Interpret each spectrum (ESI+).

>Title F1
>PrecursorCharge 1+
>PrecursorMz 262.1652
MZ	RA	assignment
59.050	0.063	C3H7O+
60.081	0.072	C3H10N+
70.066	0.222	C4H8N+
72.081	0.087	C4H10N+
84.045	0.105	C4H6NO+
84.081	0.318	C5H10N+
85.029	1.000	C4H5O2+
86.097	0.404	C5H12N+
110.071	0.055
129.102	0.080
142.032	0.077
145.049	0.100	C6H9O4+
148.060	0.061	C5H10NO4+
200.128	0.127	C10H18NO3+ loss of C2H6O2
228.123	0.071	C11H18NO4+ loss of CH6O
246.133	0.143	C11H20NO5+ loss of CH4
262.165	0.536	precursor
//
Lipid: CAR 5:0;O (C12H23NO5, [M+H]+). Retention time: 33 s.

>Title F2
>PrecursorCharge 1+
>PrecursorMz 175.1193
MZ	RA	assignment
60.056	0.405
70.066	1.000	C4H8N+
71.069	0.051
72.081	0.081	C4H10N+
84.081	0.106
86.097	0.090
112.087	0.047	C5H10N3+ loss of CH5NO2
116.071	0.335	C5H10NO2+ loss of CH5N3
130.097	0.140	C5H12N3O+ loss of CH3NO
132.044	0.071
146.060	0.102
158.092	0.108	C6H12N3O2+ loss of NH3
175.119	0.454	precursor
//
Tentative: Arginine (C6H14N4O2, [M+H]+), N=C(N)NCCCC(N)C(=O)O, or a close isomer. Belongs to Carboxylic acids and derivatives. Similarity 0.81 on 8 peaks. Retention time: 36 s.

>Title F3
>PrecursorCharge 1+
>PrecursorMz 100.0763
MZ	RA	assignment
55.055	0.068	C4H7+ loss of CH3NO
56.050	0.108	C3H6N+ loss of C2H4O
56.965	0.052
57.058	0.056
58.029	0.030	C2H4NO+ loss of C3H6
58.066	0.071	C3H8N+ loss of C2H2O
59.050	0.018	C3H7O+ loss of C2H3N
60.045	0.048	C2H6NO+ loss of C3H4
69.034	0.030	C4H5O+ loss of CH5N
70.013	0.023
70.066	0.017	C4H8N+ loss of CH2O
71.050	0.019	C4H7O+ loss of CH3N
71.074	0.152
72.081	0.082	C4H10N+ loss of CO
77.999	0.029
79.018	0.023
80.974	0.019
82.066	0.037	C5H8N+ loss of H2O
83.013	0.015
83.050	0.019	C5H7O+ loss of NH3
84.045	0.019	C4H6NO+ loss of CH4
84.081	0.034
85.029	0.049
85.089	0.055
87.004	0.046
88.005	0.023
98.060	0.020
100.076	1.000	precursor
//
Composition C5H10NO+; not identified further. Retention time: 40 s.

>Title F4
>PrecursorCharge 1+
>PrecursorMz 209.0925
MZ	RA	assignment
70.066	0.089
74.024	0.239	C2H4NO2+
84.081	0.081
91.055	0.040
94.065	1.000	C6H8N+
95.069	0.061
99.008	0.140	C4H3O3+
104.050	0.070	C7H6N+
118.065	0.283	C8H8N+ loss of C2H5NO3
120.045	0.305	C7H6NO+ loss of C3H7NO2
132.044	0.120	C8H6NO+ loss of C2H7NO2
136.076	0.410	C8H10NO+ loss of C2H3NO2
146.060	0.782	C9H8NO+ loss of CH5NO2
147.063	0.055
150.055	0.220	C8H8NO2+ loss of C2H5NO
163.086	0.083	C9H11N2O+ loss of CH2O2
164.070	0.055	C9H10NO2+ loss of CH3NO
174.055	0.332	C10H8NO2+ loss of H2O + NH3
192.065	0.549	C10H10NO3+ loss of NH3
193.069	0.063
209.092	0.062	precursor
//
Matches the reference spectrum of Kynurenine. Formula C10H12N2O3, ion [M+H]+, structure c1(N)ccccc1C(=O)CC(N)C(=O)O. Compound class: Organic oxygen compounds / Organooxygen compounds. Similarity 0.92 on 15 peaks. Retention time: 42 s.

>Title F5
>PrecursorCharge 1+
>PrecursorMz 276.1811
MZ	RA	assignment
56.050	0.107	C3H6N+
60.045	0.176	C2H6NO+
60.081	0.111	C3H10N+
69.070	0.219	C5H9+
70.066	0.924	C4H8N+
72.081	0.266	C4H10N+
81.034	0.086	C5H5O+
84.045	0.377	C4H6NO+
84.081	1.000	C5H10N+
85.029	0.656	C4H5O2+
86.097	0.484	C5H12N+
102.055	0.085	C4H8NO2+
102.092	0.098	C5H12NO+
110.072	0.244
112.112	0.086	C7H14N+
113.000	0.894
115.075	0.180	C6H11O2+
116.071	0.094	C5H10NO2+
120.081	0.270	C8H10N+
129.102	0.312
130.050	0.095	C5H8NO3+
130.086	0.143	C6H12NO2+
136.076	0.108	C8H10NO+
136.931	0.099
146.060	0.130	C9H8NO+
154.942	0.097
173.129	0.082
276.181	0.329	precursor
//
Lipid: CAR 6:0;O (C13H25NO5, [M+H]+). Retention time: 42 s.

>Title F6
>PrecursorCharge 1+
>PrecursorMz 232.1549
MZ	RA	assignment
60.081	0.086	C3H10N+
85.029	1.000	C4H5O2+
86.032	0.045
173.081	0.113	C8H13O4+ loss of C3H9N
232.154	0.332	precursor
//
C11H21NO4, seen as [M+H]+: CAR 4:0. Branching and the place of the chain on the backbone are not determined. (acylcarnitine). Retention time: 54 s.

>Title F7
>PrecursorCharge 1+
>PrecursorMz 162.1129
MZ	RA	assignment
56.050	0.082	C3H6N+
60.081	0.296	C3H10N+
72.081	0.033	C4H10N+ loss of C3H6O3
79.055	0.059	C6H7+ loss of CH9NO3
80.946	0.055
81.034	0.037	C5H5O+ loss of C2H11NO2
81.070	0.030	C6H9+ loss of CH7NO3
84.045	0.468	C4H6NO+ loss of C3H10O2
84.081	0.050	C5H10N+ loss of C2H6O3
84.960	0.161
85.029	0.180	C4H5O2+ loss of C3H11NO
91.055	0.066	C7H7+ loss of H9NO3
93.070	0.043
98.060	0.030	C5H8NO+ loss of C2H8O2
101.060	0.030	C5H9O2+ loss of C2H7NO
102.092	0.126	C5H12NO+ loss of C2H4O2
103.039	0.386	C4H7O3+ loss of C3H9N
105.034	0.053
105.070	0.050
107.086	0.036
116.071	0.239	C5H10NO2+ loss of C2H6O
118.066	0.039
119.085	0.036
130.050	0.101
139.982	0.093
145.049	0.027
160.133	0.030
162.112	1.000	precursor
//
Composition C7H16NO3+; not identified further. Retention time: 58 s.

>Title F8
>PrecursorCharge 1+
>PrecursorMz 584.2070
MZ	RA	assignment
70.066	0.391	C4H8N+
71.061	0.091	C3H7N2+
77.006	0.080	C2H5OS+
84.045	0.153	C4H6NO+
84.081	0.149	C5H10N+
85.040	0.060	C3H5N2O+
110.071	0.064	C5H8N3+
118.032	0.292	C4H8NOS+
129.102	0.110	C6H13N2O+
130.032	0.079	C5H8NOS+
130.050	0.095	C5H8NO3+
131.045	0.149	C4H7N2O3+
147.058	0.510	C5H11N2OS+
149.074	0.237	C5H13N2OS+
155.081	0.071	C7H11N2O2+
177.033	0.223
181.046	0.052
181.061	0.056	C8H9N2O3+
185.038	0.135	C7H9N2O2S+
231.043	0.378
325.099	1.000	C9H17N4O9+
326.102	0.119
436.131	0.101
437.148	0.089	C18H29O10S+
454.142	0.267
455.144	0.068
566.191	0.075
//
C21H38N5O10S2+; most likely C21H37N5O10S2 as [M+H]+. No structure assigned. Retention time: 60 s.
Chance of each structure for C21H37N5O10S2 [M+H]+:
  CC(C)(CO)C(O)C(=O)NCCC(=O)NCCSSCC(NC(=O)CCC(N)C(=O)O)C(=O)NCC(=O)O (in silico) (0.23)
  something else (0.77)

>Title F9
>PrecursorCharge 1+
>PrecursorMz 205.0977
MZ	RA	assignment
84.081	0.058
85.029	0.075
112.112	0.130
117.070	0.040	C9H9+ loss of C2H4N2O2
118.065	0.297	C8H8N+ loss of C3H5NO2
129.139	0.083
132.081	0.097	C9H10N+ loss of C2H3NO2
144.081	0.161	C10H10N+ loss of CH3NO2
146.060	0.812	C9H8NO+ loss of C2H5NO
147.063	0.075
159.091	0.093	C10H11N2+ loss of CH2O2
170.060	0.065	C11H8NO+ loss of H2O + NH3
188.070	1.000	C11H10NO2+ loss of NH3
189.074	0.117
//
Putatively Tryptophan (C11H12N2O2, [M+H]+): NC(Cc1c[nH]c2ccccc12)C(=O)O The spectrum does not separate it from O=C(O)CNCc1c[nH]c2ccccc12. Class: Organoheterocyclic compounds > Indoles and derivatives. Retention time: 61 s.

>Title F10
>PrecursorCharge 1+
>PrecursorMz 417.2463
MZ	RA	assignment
60.045	0.108	C2H6NO+
60.056	0.073
69.070	0.064	C5H9+
70.066	0.328	C4H8N+
72.081	0.063	C4H10N+
84.045	0.050	C4H6NO+
84.081	0.128	C5H10N+
86.097	1.000	C5H12N+
87.100	0.045
112.087	0.040	C5H10N3+
115.087	0.042	C5H11N2O+
116.071	0.122	C5H10NO2+
129.102	0.070	C6H13N2O+
156.113	0.052	C7H14N3O+
158.092	0.083	C6H12N3O2+
175.119	0.165	C6H15N4O2+
417.245	0.802	precursor
//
C17H33N6O6+; most likely C17H32N6O6 as [M+H]+. No structure assigned. Class: Polypeptides. Retention time: 72 s.

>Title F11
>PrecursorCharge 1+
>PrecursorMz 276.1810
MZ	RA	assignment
55.055	0.047	C4H7+
56.050	0.042	C3H6N+
60.045	0.093	C2H6NO+
60.081	0.098	C3H10N+
69.070	0.125	C5H9+
70.066	0.303	C4H8N+
72.081	0.095	C4H10N+
84.045	0.167	C4H6NO+
84.081	0.346	C5H10N+
85.029	1.000	C4H5O2+
86.032	0.049
86.097	0.290	C5H12N+
103.039	0.044	C4H7O3+
110.071	0.088
113.000	0.181
115.076	0.040	C6H11O2+
120.081	0.237	C8H10N+
129.102	0.141
132.102	0.076	C6H14NO2+
145.050	0.058	C6H9O4+
145.061	0.045
217.107	0.060	C10H17O5+ loss of C3H9N
276.180	0.582	precursor
//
CAR 6:0;O, C13H25NO5, [M+H]+; acylcarnitine by its class-specific fragments. Retention time: 72 s.

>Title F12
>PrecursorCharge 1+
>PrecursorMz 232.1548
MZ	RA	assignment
60.081	0.092	C3H10N+
70.066	0.055
72.081	0.078
84.081	0.046
85.029	1.000	C4H5O2+
86.032	0.044
86.097	0.172
173.081	0.107	C8H13O4+ loss of C3H9N
232.154	0.319	precursor
//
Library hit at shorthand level: CAR 4:0 | C11H21NO4 | [M+H]+. (acylcarnitine). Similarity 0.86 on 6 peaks. Retention time: 76 s.

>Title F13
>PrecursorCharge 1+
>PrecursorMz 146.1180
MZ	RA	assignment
69.070	0.117	C5H9+ loss of C2H7NO2
71.050	0.139	C4H7O+ loss of C3H9NO
72.081	0.126	C4H10N+ loss of C3H6O2
81.034	0.045
84.045	0.390	C4H6NO+ loss of C3H10O
84.081	0.410	C5H10N+ loss of C2H6O2
86.097	1.000	C5H12N+ loss of C2H4O2
87.045	0.042	C4H7O2+ loss of C3H9N
87.100	0.060
91.055	0.051
99.044	0.389
102.055	0.097	C4H8NO2+ loss of C3H8
118.065	0.124
121.966	0.112
123.964	0.047
127.039	0.070
130.050	0.099
130.086	0.088	C6H12NO2+ loss of CH4
//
Composition C7H16NO2+; not identified further. Class: Carboxylic acids and derivatives. Retention time: 78 s.

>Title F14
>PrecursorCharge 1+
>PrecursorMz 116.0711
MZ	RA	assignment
55.055	0.048	C4H7+ loss of CH3NO2
59.050	0.046	C3H7O+ loss of C2H3NO
70.066	1.000	C4H8N+ loss of CH2O2
71.069	0.043
72.081	0.363	C4H10N+ loss of CO2
86.072	0.043
87.045	0.060	C4H7O2+ loss of CH3N
114.066	0.418
114.092	0.072
116.071	0.211	precursor
//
Composition C5H10NO2+; not identified further. Class: Carboxylic acids and derivatives. May be an in-source fragment. Retention time: 81 s.

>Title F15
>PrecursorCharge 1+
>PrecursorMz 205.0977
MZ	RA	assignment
60.045	0.045
85.029	0.070
112.112	0.045
118.065	0.302	C8H8N+ loss of C3H5NO2
132.081	0.089	C9H10N+ loss of C2H3NO2
142.065	0.041	C10H8N+ loss of CH5NO2
143.073	0.041
144.081	0.184	C10H10N+ loss of CH3NO2
146.060	0.831	C9H8NO+ loss of C2H5NO
147.063	0.074
159.092	0.099	C10H11N2+ loss of CH2O2
170.060	0.066	C11H8NO+ loss of H2O + NH3
188.070	1.000	C11H10NO2+ loss of NH3
189.074	0.124
//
Neutral formula C11H12N2O2 ([M+H]+); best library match Tryptophan, SMILES NC(Cc1c[nH]c2ccccc12)C(=O)O. The spectrum does not separate it from O=C(O)CNCc1c[nH]c2ccccc12. Class: Organoheterocyclic compounds > Indoles and derivatives. Retention time: 82 s.

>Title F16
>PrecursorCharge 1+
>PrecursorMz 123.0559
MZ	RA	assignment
78.034	0.054	C5H4N+ loss of CH3NO
80.050	0.293	C5H6N+ loss of HNCO
81.053	0.012
81.070	0.013
95.050	0.038
96.045	0.112	C5H6NO+ loss of HCN
103.095	0.013
105.070	0.013
106.029	0.020	C6H4NO+ loss of NH3
123.055	1.000	precursor
//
[M+H]+ of Nicotinamide (C6H6N2O); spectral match. c1ncccc1C(N)=O Ambiguous: Isonicotinamide (NC(=O)c1ccncc1) fits too. Class: Organoheterocyclic compounds / Pyridines and derivatives. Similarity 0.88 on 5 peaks. Retention time: 84 s.

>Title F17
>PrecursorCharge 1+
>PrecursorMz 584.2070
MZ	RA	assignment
70.066	0.277	C4H8N+
71.061	0.078	C3H7N2+
77.006	0.067	C2H5OS+
84.045	0.106	C4H6NO+
84.081	0.140	C5H10N+
118.032	0.292	C4H8NOS+
130.032	0.112	C5H8NOS+
130.050	0.064	C5H8NO3+
131.045	0.149	C4H7N2O3+
142.086	0.061	C7H12NO2+
147.059	0.496	C5H11N2OS+
149.074	0.252	C5H13N2OS+
177.033	0.256	C5H9N2O3S+
181.046	0.076
185.038	0.142	C7H9N2O2S+
231.043	0.372
288.064	0.070
325.099	1.000
326.103	0.117
436.131	0.069
437.148	0.074
454.142	0.289
566.192	0.072
//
C21H38N5O10S2+; most likely C21H37N5O10S2 as [M+H]+. No structure assigned. Retention time: 96 s.
Chance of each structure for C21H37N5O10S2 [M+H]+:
  CC(C)(CO)C(O)C(=O)NCCC(=O)NCCSSCC(NC(=O)CCC(N)C(=O)O)C(=O)NCC(=O)O (in silico) (0.23)
  something else (0.77)

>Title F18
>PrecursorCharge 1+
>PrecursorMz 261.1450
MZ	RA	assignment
70.066	0.052
84.045	0.624	C4H6NO+
84.081	0.058
86.097	1.000	C5H12N+
87.100	0.048
130.050	0.122	C5H8NO3+
132.102	0.615	C6H14NO2+
142.050	0.041	C6H8NO3+
198.112	0.127	C10H16NO3+ loss of CH5NO2
244.118	0.111	C11H18NO5+ loss of NH3
261.145	0.252	precursor
//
[M+H]+, C11H20N2O5, CC(C)CC(NC(=O)CCC(N)C(=O)O)C(=O)O, gamma-Glutamylleucine [level 2] No standard was run, so an isomer is possible. (Organic acids and derivatives / Carboxylic acids and derivatives). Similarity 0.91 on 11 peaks. Retention time: 104 s.

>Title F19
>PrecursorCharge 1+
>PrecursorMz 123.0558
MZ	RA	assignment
78.034	0.052	C5H4N+ loss of CH3NO
79.055	0.015
80.050	0.289	C5H6N+ loss of HNCO
81.070	0.015
95.049	0.044
96.045	0.120	C5H6NO+ loss of HCN
103.095	0.019
106.029	0.024	C6H4NO+ loss of NH3
121.106	0.012
123.055	1.000	precursor
//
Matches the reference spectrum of Nicotinamide. Formula C6H6N2O, ion [M+H]+, structure c1(C(N)=O)cccnc1. Ambiguous: Isonicotinamide (NC(=O)c1ccncc1) fits too. (Organoheterocyclic compounds > Pyridines and derivatives). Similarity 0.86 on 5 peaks. Retention time: 105 s.

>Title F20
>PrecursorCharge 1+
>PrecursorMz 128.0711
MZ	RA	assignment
55.019	0.095	C3H3O+ loss of C3H7NO
55.055	0.088	C4H7+ loss of C2H3NO2
56.050	0.047	C3H6N+ loss of C3H4O2
57.045	0.206
71.050	0.095	C4H7O+ loss of C2H3NO
81.034	0.049	C5H5O+ loss of CH5NO
82.066	0.520	C5H8N+ loss of CH2O2
83.061	0.047
84.045	1.000	C4H6NO+ loss of C2H4O
84.081	0.190	C5H10N+ loss of CO2
84.960	0.068
99.045	0.045	C5H7O2+ loss of CH3N
110.024	0.094
128.071	0.219	precursor
//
Composition C6H10NO2+; not identified further. Retention time: 109 s.

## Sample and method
Organism or sample type: Mus musculus
Instrument: Q Exactive Plus
Material: large intestine tissue
Health: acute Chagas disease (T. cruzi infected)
Treatment: vehicle
Intestine segment position: B
Time: 10 days of treatment
Title: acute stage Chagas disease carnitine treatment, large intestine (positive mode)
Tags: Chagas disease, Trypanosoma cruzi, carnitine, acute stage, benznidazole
